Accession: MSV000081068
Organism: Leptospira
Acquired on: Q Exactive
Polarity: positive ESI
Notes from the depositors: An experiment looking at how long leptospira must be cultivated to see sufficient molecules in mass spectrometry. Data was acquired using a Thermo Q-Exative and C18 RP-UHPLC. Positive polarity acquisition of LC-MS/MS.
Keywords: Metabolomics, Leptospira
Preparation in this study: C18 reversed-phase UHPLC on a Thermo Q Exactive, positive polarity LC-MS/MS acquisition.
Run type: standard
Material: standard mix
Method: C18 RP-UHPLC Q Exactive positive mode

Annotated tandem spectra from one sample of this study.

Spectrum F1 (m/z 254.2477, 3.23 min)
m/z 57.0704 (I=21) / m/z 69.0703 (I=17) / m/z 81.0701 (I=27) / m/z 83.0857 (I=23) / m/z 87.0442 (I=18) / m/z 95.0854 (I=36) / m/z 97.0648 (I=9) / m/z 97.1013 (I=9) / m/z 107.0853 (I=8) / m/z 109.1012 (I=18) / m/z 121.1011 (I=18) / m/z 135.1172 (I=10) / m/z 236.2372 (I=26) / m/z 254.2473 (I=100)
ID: Composition C16H32NO+; not identified further. (p = 0.95).
Peak assignments: 254.2473 precursor; 236.2372 C16H30N+; 135.1172 C10H15+; 121.1011 C9H13+; 109.1012 C8H13+; 107.0853 C8H11+; 97.1013 C7H13+; 97.0648 C6H9O+; 95.0854 C7H11+; 83.0857 C6H11+; 81.0701 C6H9+; 69.0703 C5H9+; 57.0704 C4H9+

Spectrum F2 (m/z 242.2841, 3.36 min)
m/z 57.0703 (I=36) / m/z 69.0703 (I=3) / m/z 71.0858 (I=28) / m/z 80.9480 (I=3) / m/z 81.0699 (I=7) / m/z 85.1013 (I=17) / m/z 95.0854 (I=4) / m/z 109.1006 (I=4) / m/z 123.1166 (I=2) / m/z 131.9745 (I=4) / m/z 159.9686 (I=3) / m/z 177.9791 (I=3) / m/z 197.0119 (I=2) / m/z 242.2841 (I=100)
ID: Composition C16H36N+; not identified further. Likely class: Organonitrogen compounds. (p = 1.00).
Peak assignments: 242.2841 precursor; 85.1013 C6H13+; 71.0858 C5H11+; 69.0703 C5H9+; 57.0703 C4H9+

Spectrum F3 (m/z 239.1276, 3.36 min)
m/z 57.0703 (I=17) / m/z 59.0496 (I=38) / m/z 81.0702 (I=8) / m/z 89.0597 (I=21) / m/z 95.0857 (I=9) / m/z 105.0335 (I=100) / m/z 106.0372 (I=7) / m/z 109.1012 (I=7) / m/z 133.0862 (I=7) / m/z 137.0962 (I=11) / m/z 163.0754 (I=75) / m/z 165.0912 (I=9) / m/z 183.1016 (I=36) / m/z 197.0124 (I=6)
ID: Ion C13H19O4+, likely [M+H]+ of C13H18O4; structure open. (p = 0.92).
Possible structures for C13H18O4 [M+H]+ (probability): 2-[2-(2-methoxyethoxy)ethoxy]-1-phenylethanone, COCCOCCOCC(=O)c1ccccc1 0.14; 1-(2-hydroxypropoxy)propan-2-yl benzoate, CC(O)COCC(C)OC(=O)c1ccccc1 0.09; none of these 0.77
Peak assignments: 183.1016 C10H15O3+; 165.0912 C10H13O2+; 163.0754 C10H11O2+; 137.0962 C9H13O+; 133.0862 C6H13O3+; 109.1012 C8H13+; 105.0335 C7H5O+; 95.0857 C7H11+; 89.0597 C4H9O2+; 81.0702 C6H9+; 59.0496 C3H7O+; 57.0703 C4H9+

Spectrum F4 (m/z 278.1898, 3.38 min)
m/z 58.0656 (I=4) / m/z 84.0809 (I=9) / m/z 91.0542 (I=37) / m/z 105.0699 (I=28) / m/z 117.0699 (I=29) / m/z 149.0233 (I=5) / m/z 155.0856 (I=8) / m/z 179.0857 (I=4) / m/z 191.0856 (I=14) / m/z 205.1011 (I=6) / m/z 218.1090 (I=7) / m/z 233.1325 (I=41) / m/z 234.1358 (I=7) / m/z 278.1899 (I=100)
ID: Composition C20H24N+; not identified further. Likely class: Dibenzocycloheptenes. (p = 1.00).
Peak assignments: 278.1899 precursor; 233.1325 C18H17+; 218.1090 C17H14+•; 205.1011 C16H13+; 191.0856 C15H11+; 179.0857 C14H11+; 155.0856 C12H11+; 117.0699 C9H9+; 105.0699 C8H9+; 91.0542 C7H7+; 84.0809 C5H10N+; 58.0656 C3H8N+

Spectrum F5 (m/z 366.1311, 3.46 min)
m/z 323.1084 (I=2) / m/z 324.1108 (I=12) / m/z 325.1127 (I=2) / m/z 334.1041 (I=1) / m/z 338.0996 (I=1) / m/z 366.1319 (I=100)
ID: Not annotated.

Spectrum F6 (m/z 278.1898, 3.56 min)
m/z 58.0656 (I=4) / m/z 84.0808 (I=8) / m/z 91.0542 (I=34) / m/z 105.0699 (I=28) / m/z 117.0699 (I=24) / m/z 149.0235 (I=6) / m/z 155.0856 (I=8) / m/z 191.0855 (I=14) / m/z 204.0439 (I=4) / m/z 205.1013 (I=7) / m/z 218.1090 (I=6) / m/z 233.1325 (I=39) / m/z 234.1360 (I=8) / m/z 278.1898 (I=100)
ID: Composition C20H24N+; not identified further. Likely class: Dibenzocycloheptenes. (p = 1.00).
Peak assignments: 278.1898 precursor; 233.1325 C18H17+; 218.1090 C17H14+•; 205.1013 C16H13+; 191.0855 C15H11+; 155.0856 C12H11+; 117.0699 C9H9+; 105.0699 C8H9+; 91.0542 C7H7+; 84.0808 C5H10N+; 58.0656 C3H8N+

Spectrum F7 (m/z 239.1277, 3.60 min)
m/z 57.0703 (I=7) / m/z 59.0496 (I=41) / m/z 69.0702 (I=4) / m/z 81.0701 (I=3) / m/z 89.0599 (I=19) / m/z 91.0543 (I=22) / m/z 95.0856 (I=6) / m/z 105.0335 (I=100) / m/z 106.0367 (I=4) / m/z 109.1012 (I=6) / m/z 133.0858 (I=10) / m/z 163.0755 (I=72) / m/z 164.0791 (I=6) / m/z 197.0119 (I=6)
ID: Ion C13H19O4+, likely [M+H]+ of C13H18O4; structure open. (p = 0.96).
Possible structures for C13H18O4 [M+H]+ (probability): 2-[2-(2-methoxyethoxy)ethoxy]-1-phenylethanone, COCCOCCOCC(=O)c1ccccc1 0.14; 1-(2-hydroxypropoxy)propan-2-yl benzoate, CC(O)COCC(C)OC(=O)c1ccccc1 0.09; none of these 0.77
Peak assignments: 163.0755 C10H11O2+; 133.0858 C6H13O3+; 109.1012 C8H13+; 105.0335 C7H5O+; 95.0856 C7H11+; 91.0543 C7H7+; 89.0599 C4H9O2+; 59.0496 C3H7O+; 57.0703 C4H9+

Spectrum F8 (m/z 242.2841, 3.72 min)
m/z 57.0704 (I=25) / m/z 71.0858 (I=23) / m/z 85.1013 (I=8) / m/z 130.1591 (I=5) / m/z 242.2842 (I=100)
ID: Composition C16H36N+; not identified further. Likely class: Organonitrogen compounds. (p = 1.00).
Peak assignments: 242.2842 precursor; 130.1591 C8H20N+; 85.1013 C6H13+; 71.0858 C5H11+; 57.0704 C4H9+

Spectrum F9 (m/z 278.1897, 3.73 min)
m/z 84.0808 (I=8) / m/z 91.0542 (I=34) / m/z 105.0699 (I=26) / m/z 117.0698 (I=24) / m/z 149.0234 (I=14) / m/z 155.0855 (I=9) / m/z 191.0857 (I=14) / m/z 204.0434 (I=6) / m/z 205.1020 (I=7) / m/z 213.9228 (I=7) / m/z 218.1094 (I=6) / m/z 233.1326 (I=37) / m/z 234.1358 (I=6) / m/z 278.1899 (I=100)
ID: Composition C20H24N+; not identified further. Likely class: Dibenzocycloheptenes. (p = 1.00).
Peak assignments: 278.1899 precursor; 233.1326 C18H17+; 218.1094 C17H14+•; 205.1020 C16H13+; 191.0857 C15H11+; 155.0855 C12H11+; 117.0698 C9H9+; 105.0699 C8H9+; 91.0542 C7H7+; 84.0808 C5H10N+

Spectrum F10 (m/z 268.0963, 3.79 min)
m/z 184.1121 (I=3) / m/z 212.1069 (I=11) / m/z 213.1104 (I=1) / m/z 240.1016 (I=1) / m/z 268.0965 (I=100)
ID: Composition C16H14NO3+; not identified further. Likely class: Coumarins and derivatives. (p = 0.99).
Possible structures for C16H15NO4 [M+H-H2O]+ (probability): Coumarin 343, O=C(O)c1cc2cc3c4c(c2oc1=O)CCCN4CCC3 0.30; none of these 0.70
Peak assignments: 268.0965 precursor; 240.1016 C15H14NO2+; 212.1069 C14H14NO+; 184.1121 C13H14N+

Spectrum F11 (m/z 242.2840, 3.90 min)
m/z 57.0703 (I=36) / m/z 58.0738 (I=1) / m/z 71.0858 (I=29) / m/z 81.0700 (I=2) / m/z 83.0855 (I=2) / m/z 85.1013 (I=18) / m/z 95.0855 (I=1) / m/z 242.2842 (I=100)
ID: Composition C16H36N+; not identified further. Likely class: Organonitrogen compounds. (p = 1.00).
Peak assignments: 242.2842 precursor; 85.1013 C6H13+; 83.0855 C6H11+; 71.0858 C5H11+; 57.0703 C4H9+

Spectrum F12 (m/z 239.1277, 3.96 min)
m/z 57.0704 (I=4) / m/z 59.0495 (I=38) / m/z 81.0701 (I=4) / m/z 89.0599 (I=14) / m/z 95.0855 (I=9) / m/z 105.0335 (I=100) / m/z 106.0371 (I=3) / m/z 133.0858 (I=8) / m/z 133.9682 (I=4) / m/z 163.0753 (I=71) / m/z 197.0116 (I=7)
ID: Ion C13H19O4+, likely [M+H]+ of C13H18O4; structure open. (p = 0.95).
Possible structures for C13H18O4 [M+H]+ (probability): 2-[2-(2-methoxyethoxy)ethoxy]-1-phenylethanone, COCCOCCOCC(=O)c1ccccc1 0.14; 1-(2-hydroxypropoxy)propan-2-yl benzoate, CC(O)COCC(C)OC(=O)c1ccccc1 0.09; none of these 0.77
Peak assignments: 163.0753 C10H11O2+; 133.0858 C6H13O3+; 105.0335 C7H5O+; 95.0855 C7H11+; 89.0599 C4H9O2+; 59.0495 C3H7O+

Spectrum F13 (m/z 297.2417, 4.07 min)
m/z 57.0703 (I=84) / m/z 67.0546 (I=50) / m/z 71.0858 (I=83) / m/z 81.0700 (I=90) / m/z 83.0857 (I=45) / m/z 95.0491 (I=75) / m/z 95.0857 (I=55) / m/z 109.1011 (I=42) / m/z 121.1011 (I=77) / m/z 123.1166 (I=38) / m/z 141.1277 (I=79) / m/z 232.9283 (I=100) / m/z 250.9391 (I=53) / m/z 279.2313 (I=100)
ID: Composition C18H33O3+; not identified further. (p = 1.00).
Peak assignments: 279.2313 C18H31O2+; 141.1277 C9H17O+; 123.1166 C9H15+; 121.1011 C9H13+; 109.1011 C8H13+; 95.0857 C7H11+; 95.0491 C6H7O+; 83.0857 C6H11+; 81.0700 C6H9+; 71.0858 C5H11+; 67.0546 C5H7+; 57.0703 C4H9+

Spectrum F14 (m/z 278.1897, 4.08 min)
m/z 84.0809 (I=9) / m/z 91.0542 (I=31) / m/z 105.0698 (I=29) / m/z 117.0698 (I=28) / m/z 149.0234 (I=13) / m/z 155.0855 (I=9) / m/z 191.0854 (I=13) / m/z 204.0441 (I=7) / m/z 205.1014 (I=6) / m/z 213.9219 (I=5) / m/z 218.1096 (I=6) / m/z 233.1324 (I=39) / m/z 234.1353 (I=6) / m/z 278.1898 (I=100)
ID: Composition C20H24N+; not identified further. Likely class: Dibenzocycloheptenes. (p = 1.00).
Peak assignments: 278.1898 precursor; 233.1324 C18H17+; 218.1096 C17H14+•; 205.1014 C16H13+; 191.0854 C15H11+; 155.0855 C12H11+; 117.0698 C9H9+; 105.0698 C8H9+; 91.0542 C7H7+; 84.0809 C5H10N+

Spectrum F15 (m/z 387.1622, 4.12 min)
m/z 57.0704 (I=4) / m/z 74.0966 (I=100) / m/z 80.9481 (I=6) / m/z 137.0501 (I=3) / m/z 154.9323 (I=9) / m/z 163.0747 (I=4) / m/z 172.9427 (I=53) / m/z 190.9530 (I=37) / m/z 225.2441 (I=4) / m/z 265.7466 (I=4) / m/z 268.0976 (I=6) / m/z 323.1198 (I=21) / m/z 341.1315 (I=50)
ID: Not annotated.

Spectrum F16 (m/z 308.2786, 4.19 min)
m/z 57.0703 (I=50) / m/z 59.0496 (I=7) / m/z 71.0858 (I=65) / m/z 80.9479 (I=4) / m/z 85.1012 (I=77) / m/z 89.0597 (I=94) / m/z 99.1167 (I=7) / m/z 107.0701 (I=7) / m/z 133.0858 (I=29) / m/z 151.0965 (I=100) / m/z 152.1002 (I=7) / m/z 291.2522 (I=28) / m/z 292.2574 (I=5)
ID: Ion C16H38NO4+, likely [M+NH4]+ of C16H34O4; structure open. Likely class: Organooxygen compounds. (p = 0.97).
Possible structures for C16H34O4 [M+NH4]+ (probability): 2-[2-(2-decoxyethoxy)ethoxy]ethanol, CCCCCCCCCCOCCOCCOCCO 0.49; 2-[2-[2-(8-methylnonoxy)ethoxy]ethoxy]ethanol, CC(C)CCCCCCCOCCOCCOCCO 0.14; 2-[2-[2-(3-methylnonoxy)ethoxy]ethoxy]ethanol, CCCCCCC(C)CCOCCOCCOCCO 0.06; 2-[2-[2-(7-methylnonoxy)ethoxy]ethoxy]ethanol, CCC(C)CCCCCCOCCOCCOCCO 0.04; none of these 0.27
Peak assignments: 291.2522 C16H35O4+; 151.0965 C6H15O4+; 107.0701 C4H11O3+; 99.1167 C7H15+; 85.1012 C6H13+; 71.0858 C5H11+; 59.0496 C3H7O+; 57.0703 C4H9+

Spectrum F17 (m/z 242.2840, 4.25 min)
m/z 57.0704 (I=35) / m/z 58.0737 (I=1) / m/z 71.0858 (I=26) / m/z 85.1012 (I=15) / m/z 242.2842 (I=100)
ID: Composition C16H36N+; not identified further. Likely class: Organonitrogen compounds. (p = 1.00).
Peak assignments: 242.2842 precursor; 85.1012 C6H13+; 71.0858 C5H11+; 57.0704 C4H9+

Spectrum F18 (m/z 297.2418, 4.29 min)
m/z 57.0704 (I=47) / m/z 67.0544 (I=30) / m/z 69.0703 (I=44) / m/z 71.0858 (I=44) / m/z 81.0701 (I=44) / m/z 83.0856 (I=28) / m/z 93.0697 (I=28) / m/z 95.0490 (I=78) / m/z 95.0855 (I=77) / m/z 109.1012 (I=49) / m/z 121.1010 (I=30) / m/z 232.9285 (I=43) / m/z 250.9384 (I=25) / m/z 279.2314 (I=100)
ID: Composition C18H33O3+; not identified further. (p = 1.00).
Peak assignments: 279.2314 C18H31O2+; 121.1010 C9H13+; 109.1012 C8H13+; 95.0855 C7H11+; 95.0490 C6H7O+; 93.0697 C7H9+; 83.0856 C6H11+; 81.0701 C6H9+; 71.0858 C5H11+; 69.0703 C5H9+; 67.0544 C5H7+; 57.0704 C4H9+

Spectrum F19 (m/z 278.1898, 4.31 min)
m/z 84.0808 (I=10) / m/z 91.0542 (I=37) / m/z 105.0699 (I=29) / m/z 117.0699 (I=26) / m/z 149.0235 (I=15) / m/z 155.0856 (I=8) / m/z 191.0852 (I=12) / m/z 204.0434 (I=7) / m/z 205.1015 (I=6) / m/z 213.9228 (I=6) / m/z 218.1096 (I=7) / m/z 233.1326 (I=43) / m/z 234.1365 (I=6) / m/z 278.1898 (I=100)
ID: Composition C20H24N+; not identified further. Likely class: Dibenzocycloheptenes. (p = 1.00).
Peak assignments: 278.1898 precursor; 233.1326 C18H17+; 218.1096 C17H14+•; 205.1015 C16H13+; 191.0852 C15H11+; 155.0856 C12H11+; 117.0699 C9H9+; 105.0699 C8H9+; 91.0542 C7H7+; 84.0808 C5H10N+

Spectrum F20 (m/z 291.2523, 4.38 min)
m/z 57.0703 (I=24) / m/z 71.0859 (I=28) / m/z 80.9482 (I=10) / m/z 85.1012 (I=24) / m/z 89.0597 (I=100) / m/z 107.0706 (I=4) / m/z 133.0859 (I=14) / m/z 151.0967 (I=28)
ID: Composition C16H35O4+; not identified further. Likely class: Organooxygen compounds. (p = 1.00).
Peak assignments: 151.0967 C6H15O4+; 107.0706 C4H11O3+; 85.1012 C6H13+; 71.0859 C5H11+; 57.0703 C4H9+

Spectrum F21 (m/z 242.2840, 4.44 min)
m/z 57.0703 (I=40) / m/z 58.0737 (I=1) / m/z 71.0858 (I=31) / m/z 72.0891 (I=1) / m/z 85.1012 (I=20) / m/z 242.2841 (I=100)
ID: Composition C16H36N+; not identified further. Likely class: Organonitrogen compounds. (p = 1.00).
Peak assignments: 242.2841 precursor; 85.1012 C6H13+; 71.0858 C5H11+; 57.0703 C4H9+

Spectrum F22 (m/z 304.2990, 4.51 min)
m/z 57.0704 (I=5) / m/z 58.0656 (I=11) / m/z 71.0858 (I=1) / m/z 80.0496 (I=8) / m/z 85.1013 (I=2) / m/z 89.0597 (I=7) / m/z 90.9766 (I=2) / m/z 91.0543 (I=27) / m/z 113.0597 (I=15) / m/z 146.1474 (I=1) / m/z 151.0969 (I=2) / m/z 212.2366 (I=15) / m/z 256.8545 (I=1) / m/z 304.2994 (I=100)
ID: [M]+ of C21H38N: Benzododecinium, CCCCCCCCCCCC[N+](C)(C)Cc1ccccc1, or an isomer much like it. Likely class: Benzene and substituted derivatives. (p = 0.96).
Possible structures for C21H38N [M]+ (probability): Benzododecinium, CCCCCCCCCCCC[N+](C)(C)Cc1ccccc1 0.96; none of these 0.04
Peak assignments: 304.2994 precursor; 212.2366 C14H30N+; 91.0543 C7H7+; 85.1013 C6H13+; 80.0496 C5H6N+; 71.0858 C5H11+; 58.0656 C3H8N+; 57.0704 C4H9+

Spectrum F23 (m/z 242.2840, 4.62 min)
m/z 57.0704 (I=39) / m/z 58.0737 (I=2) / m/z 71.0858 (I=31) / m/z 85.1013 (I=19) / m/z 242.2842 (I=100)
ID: Composition C16H36N+; not identified further. Likely class: Organonitrogen compounds. (p = 1.00).
Peak assignments: 242.2842 precursor; 85.1013 C6H13+; 71.0858 C5H11+; 57.0704 C4H9+

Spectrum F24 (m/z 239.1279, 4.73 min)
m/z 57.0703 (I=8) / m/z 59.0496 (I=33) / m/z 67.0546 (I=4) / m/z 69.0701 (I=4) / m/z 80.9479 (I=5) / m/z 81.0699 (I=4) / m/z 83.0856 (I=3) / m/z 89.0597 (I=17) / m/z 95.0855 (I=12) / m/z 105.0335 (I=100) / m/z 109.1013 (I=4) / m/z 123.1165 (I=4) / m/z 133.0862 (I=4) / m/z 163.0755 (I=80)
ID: Ion C13H19O4+, likely [M+H]+ of C13H18O4; structure open. (p = 0.96).
Possible structures for C13H18O4 [M+H]+ (probability): 2-[2-(2-methoxyethoxy)ethoxy]-1-phenylethanone, COCCOCCOCC(=O)c1ccccc1 0.14; 1-(2-hydroxypropoxy)propan-2-yl benzoate, CC(O)COCC(C)OC(=O)c1ccccc1 0.09; none of these 0.77
Peak assignments: 163.0755 C10H11O2+; 133.0862 C6H13O3+; 105.0335 C7H5O+; 95.0855 C7H11+; 89.0597 C4H9O2+; 81.0699 C6H9+; 59.0496 C3H7O+; 57.0703 C4H9+

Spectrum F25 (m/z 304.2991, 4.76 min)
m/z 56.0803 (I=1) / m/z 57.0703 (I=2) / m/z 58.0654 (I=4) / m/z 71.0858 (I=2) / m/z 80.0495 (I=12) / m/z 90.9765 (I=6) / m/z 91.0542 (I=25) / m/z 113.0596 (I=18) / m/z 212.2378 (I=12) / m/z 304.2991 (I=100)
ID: [M]+ of C21H38N: Benzododecinium, CCCCCCCCCCCC[N+](C)(C)Cc1ccccc1, or an isomer much like it. Likely class: Benzene and substituted derivatives. (p = 0.97).
Possible structures for C21H38N [M]+ (probability): Benzododecinium, CCCCCCCCCCCC[N+](C)(C)Cc1ccccc1 0.97; none of these 0.03
Peak assignments: 304.2991 precursor; 212.2378 C14H30N+; 91.0542 C7H7+; 80.0495 C5H6N+; 71.0858 C5H11+; 58.0654 C3H8N+; 57.0703 C4H9+

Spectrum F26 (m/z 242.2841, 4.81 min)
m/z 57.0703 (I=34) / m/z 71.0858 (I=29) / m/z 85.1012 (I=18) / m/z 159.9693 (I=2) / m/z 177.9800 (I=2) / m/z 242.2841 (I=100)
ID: Composition C16H36N+; not identified further. Likely class: Organonitrogen compounds. (p = 1.00).
Peak assignments: 242.2841 precursor; 85.1012 C6H13+; 71.0858 C5H11+; 57.0703 C4H9+

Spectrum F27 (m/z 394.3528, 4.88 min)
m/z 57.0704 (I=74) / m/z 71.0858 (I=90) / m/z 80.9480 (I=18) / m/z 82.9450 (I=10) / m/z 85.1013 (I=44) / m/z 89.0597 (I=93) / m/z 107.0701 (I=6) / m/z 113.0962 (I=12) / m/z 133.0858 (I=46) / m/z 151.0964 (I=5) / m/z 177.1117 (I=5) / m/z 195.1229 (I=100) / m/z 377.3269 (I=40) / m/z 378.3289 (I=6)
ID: Ion C21H48NO5+, likely [M+NH4]+ of C21H44O5; structure open. Likely class: Organooxygen compounds. (p = 0.98).
Possible structures for C21H44O5 [M+NH4]+ (probability): 2-[2-[2-(2-tridecoxyethoxy)ethoxy]ethoxy]ethanol, CCCCCCCCCCCCCOCCOCCOCCOCCO 0.30; 2-[2-[2-[2-(11-methyldodecoxy)ethoxy]ethoxy]ethoxy]ethanol, CC(C)CCCCCCCCCCOCCOCCOCCOCCO 0.05; none of these 0.65
Peak assignments: 377.3269 C21H45O5+; 195.1229 C8H19O5+; 151.0964 C6H15O4+; 113.0962 C7H13O+; 107.0701 C4H11O3+; 85.1013 C6H13+; 71.0858 C5H11+; 57.0704 C4H9+

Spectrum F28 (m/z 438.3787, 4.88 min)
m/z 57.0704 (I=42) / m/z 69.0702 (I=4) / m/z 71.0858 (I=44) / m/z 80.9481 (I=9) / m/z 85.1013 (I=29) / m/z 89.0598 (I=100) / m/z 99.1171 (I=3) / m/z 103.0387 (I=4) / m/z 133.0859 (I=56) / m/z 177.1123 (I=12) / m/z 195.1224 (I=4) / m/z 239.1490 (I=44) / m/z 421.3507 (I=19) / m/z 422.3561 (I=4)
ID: Ion C23H52NO6+, likely [M+NH4]+ of C23H48O6; structure open. Likely class: Organooxygen compounds. (p = 0.99).
Possible structures for C23H48O6 [M+NH4]+ (probability): 2-[2-[2-[2-(2-tridecoxyethoxy)ethoxy]ethoxy]ethoxy]ethanol, CCCCCCCCCCCCCOCCOCCOCCOCCOCCO 0.30; none of these 0.70
Peak assignments: 421.3507 C23H49O6+; 239.1490 C10H23O6+; 85.1013 C6H13+; 71.0858 C5H11+; 69.0702 C5H9+; 57.0704 C4H9+

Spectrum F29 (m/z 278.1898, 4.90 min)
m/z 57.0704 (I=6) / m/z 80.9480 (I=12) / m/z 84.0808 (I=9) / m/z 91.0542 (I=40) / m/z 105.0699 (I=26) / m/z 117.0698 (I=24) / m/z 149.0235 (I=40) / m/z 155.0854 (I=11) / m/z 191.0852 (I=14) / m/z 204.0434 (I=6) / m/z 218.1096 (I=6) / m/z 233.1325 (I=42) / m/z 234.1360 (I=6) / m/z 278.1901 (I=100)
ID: Composition C20H24N+; not identified further. Likely class: Dibenzocycloheptenes. (p = 1.00).
Peak assignments: 278.1901 precursor; 233.1325 C18H17+; 218.1096 C17H14+•; 191.0852 C15H11+; 155.0854 C12H11+; 117.0698 C9H9+; 105.0699 C8H9+; 91.0542 C7H7+; 84.0808 C5H10N+; 57.0704 C4H9+

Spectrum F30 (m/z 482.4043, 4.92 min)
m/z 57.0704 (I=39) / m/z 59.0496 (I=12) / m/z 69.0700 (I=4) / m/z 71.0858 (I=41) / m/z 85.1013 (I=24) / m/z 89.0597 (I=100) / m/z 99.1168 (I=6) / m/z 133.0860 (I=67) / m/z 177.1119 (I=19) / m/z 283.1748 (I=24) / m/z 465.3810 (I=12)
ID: Ion C25H56NO7+, likely [M+NH4]+ of C25H52O7; structure open. Likely class: Organooxygen compounds. (p = 0.99).
Possible structures for C25H52O7 [M+NH4]+ (probability): CCCCCCCCCCCCCOCCOCCOCCOCCOCCOCCO 0.30; CC(C)CCCCCCCCCCOCCOCCOCCOCCOCCOCCO 0.11; none of these 0.59
Peak assignments: 465.3810 C25H53O7+; 283.1748 C12H27O7+; 99.1168 C7H15+; 85.1013 C6H13+; 71.0858 C5H11+; 69.0700 C5H9+; 59.0496 C3H7O+; 57.0704 C4H9+
